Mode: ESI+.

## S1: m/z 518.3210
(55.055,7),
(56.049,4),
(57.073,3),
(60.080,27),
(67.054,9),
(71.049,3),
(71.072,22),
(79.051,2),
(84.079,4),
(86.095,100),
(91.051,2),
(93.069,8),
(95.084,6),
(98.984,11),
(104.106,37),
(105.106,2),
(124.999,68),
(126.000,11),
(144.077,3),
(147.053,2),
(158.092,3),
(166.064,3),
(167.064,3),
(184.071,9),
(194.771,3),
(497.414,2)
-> Ion formula C26H49NO7P+; adduct and structure open. Likely class: Glycerophospholipids. Retention time: 140 s.

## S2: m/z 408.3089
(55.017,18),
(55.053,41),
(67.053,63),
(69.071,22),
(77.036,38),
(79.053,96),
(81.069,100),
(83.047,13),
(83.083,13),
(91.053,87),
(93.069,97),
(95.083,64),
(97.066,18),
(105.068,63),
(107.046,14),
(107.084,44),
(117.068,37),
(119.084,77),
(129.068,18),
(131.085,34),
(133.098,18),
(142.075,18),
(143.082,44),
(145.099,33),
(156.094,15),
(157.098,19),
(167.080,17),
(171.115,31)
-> Ion formula C24H42NO4+; adduct and structure open. Retention time: 137 s.

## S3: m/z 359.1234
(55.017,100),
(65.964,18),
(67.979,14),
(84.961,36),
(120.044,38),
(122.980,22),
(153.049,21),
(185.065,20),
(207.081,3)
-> C22H16N4Na+; most likely C11H8N2 as [2M+Na]+. No structure assigned. This ion alone may not settle the call. Retention time: 70 s.

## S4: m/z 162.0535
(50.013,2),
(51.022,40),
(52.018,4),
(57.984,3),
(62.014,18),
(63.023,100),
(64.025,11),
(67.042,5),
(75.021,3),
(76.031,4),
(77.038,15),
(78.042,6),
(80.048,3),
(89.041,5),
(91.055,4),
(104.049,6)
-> Ion formula C9H8NO2+; adduct and structure open. Retention time: 63 s.

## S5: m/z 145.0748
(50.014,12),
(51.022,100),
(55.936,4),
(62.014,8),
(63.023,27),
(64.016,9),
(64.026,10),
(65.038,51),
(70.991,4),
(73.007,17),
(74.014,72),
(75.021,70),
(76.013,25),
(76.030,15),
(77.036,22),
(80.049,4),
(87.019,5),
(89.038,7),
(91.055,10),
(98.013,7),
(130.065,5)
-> C9H9N2+; most likely C9H8N2 as [M+H]+. No structure assigned. Retention time: 100 s.

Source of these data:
Source: Antarctic bacteria
Acquired on: Agilent QTOF
Dataset: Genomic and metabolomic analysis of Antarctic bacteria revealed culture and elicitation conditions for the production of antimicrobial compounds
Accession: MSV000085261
